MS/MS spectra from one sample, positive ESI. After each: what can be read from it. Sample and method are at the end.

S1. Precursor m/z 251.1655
81.0705 156 C6H9+
93.0704 127 C7H9+
95.0861 187 C7H11+
107.0859 135 C8H11+
109.1016 140 C8H13+
119.0858 131 C9H11+
121.1015 166 C9H13+
125.0599 131 C7H9O2+
131.0857 116 C10H11+
133.1013 142 C10H13+
135.0806 137 C9H11O+
145.1013 139 C11H13+
149.0963 170 C10H13O+
177.0911 120 C11H13O2+ (C4H10O lost)
181.1588 122 C12H21O+ (C3H2O2 lost)
191.1068 428 C12H15O2+ (C3H8O lost)
191.1431 167 C13H19O+ (C2H4O2 lost)
219.1382 156 C14H19O2+ (CH4O lost)
233.1537 156 C15H21O2+ (H2O lost)
249.1484 178
249.1848 151
251.1638 999 C15H23O3+ precursor
Call: The ion is C15H23O3+. (p = 1.00). tR 535 s.

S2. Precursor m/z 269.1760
81.0705 217 C6H9+
83.0498 178 C5H7O+
93.0704 171 C7H9+
95.0861 287 C7H11+
107.0859 243 C8H11+
109.1016 191 C8H13+
111.0444 500 C6H7O2+
121.1015 305 C9H13+
149.0963 203 C10H13O+
163.1482 226 C12H19+
167.1069 246 C10H15O2+
181.1588 999 C12H21O+ (C3H4O3 lost)
195.1017 969 C11H15O3+ (C4H10O lost)
209.0965 175
209.1173 176 C12H17O3+ (C3H8O lost)
209.1325 201
209.1537 255 C13H21O2+ (C2H4O2 lost)
237.1123 578
237.1486 579 C14H21O3+ (CH4O lost)
251.1643 310 C15H23O3+ (H2O lost)
255.1592 691 C14H23O4+ (CH2 lost)
269.1746 344 C15H25O4+ precursor
Call: The ion is C15H25O4+. (p = 0.99). tR 535 s.

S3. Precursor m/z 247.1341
109.1016 93 C8H13+
111.0444 155 C6H7O2+
119.0858 79 C9H11+
135.0442 260 C8H7O2+
145.1013 87 C11H13+
159.1170 122 C12H15+ (C3H4O3 lost)
161.0961 70 C11H13O+ (C4H6O2 lost)
163.0754 102 C10H11O2+ (C5H8O lost)
173.0963 77 C12H13O+ (C3H6O2 lost)
173.1327 85 C13H17+ (C2H2O3 lost)
187.0756 72 C12H11O2+ (C3H8O lost)
187.1119 168 C13H15O+ (C2H4O2 lost)
189.0912 75 C12H13O2+ (C3H6O lost)
189.1275 70 C13H17O+ (C2H2O2 lost)
201.1276 96 C14H17O+ (CH2O2 lost)
205.1225 110 C13H17O2+ (C2H2O lost)
217.1227 72 C14H17O2+ (CH2O lost)
219.1381 85 C14H19O2+ (CO lost)
229.1227 108 C15H17O2+ (H2O lost)
245.1179 73
245.1537 165
247.1331 999 C15H19O3+ precursor
Call: The ion is C15H19O3+. (p = 1.00). tR 535 s.

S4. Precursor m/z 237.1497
67.0550 300 C5H7+
81.0706 445 C6H9+
83.0498 294 C5H7O+
93.0705 292 C7H9+
95.0497 714 C6H7O+
95.0861 550 C7H11+
107.0860 366 C8H11+
109.0652 286 C7H9O+
109.1017 292 C8H13+
111.0445 873 C6H7O2+
119.0859 277 C9H11+
121.1015 400 C9H13+
145.1014 296 C11H13+ (C3H8O3 lost)
159.1170 305 C12H15+ (C2H6O3 lost)
163.1120 519 C11H15O+ (C3H6O2 lost)
165.0912 968 C10H13O2+ (C4H8O lost)
177.1277 268 C12H17O+ (C2H4O2 lost)
181.1589 328 C12H21O+ (C2O2 lost)
205.1226 245 C13H17O2+ (CH4O lost)
235.1330 260
235.1694 260
237.1485 999 C14H21O3+ precursor
Call: The ion is C14H21O3+. (p = 1.00). tR 534 s.

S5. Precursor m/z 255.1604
81.0705 244 C6H9+
83.0498 215 C5H7O+
93.0705 191 C7H9+
95.0861 344 C7H11+
107.0860 235 C8H11+
109.1017 198 C8H13+
111.0445 620 C6H7O2+
121.1015 299 C9H13+
125.0599 219 C7H9O2+
149.1326 177 C11H17+
159.1170 173 C12H15+ (C2H8O4 lost)
163.1481 219 C12H19+ (C2H4O4 lost)
177.1276 230 C12H17O+ (C2H6O3 lost)
181.1588 999 C12H21O+ (C2H2O3 lost)
195.1172 209
207.1383 200 C13H19O2+ (CH4O2 lost)
209.1329 172
209.1539 303 C13H21O2+ (CH2O2 lost)
223.1329 182 C13H19O3+ (CH4O lost)
237.1487 705 C14H21O3+ (H2O lost)
253.1587 178
255.1592 707 C14H23O4+ precursor
Call: The ion is C14H23O4+. (p = 1.00). tR 535 s.

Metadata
Listed for the study as a whole: Synechococcus, environmental samples
Instrument: Q Exactive HF-X
Preparation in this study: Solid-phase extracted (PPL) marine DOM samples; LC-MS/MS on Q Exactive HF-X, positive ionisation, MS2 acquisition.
Method: positive mode, MS2, Q Exactive HF-X
Study: DOM Interlab-LCMS 2021 - lab 18
Keywords: DOM, Interlab LCMS
MassIVE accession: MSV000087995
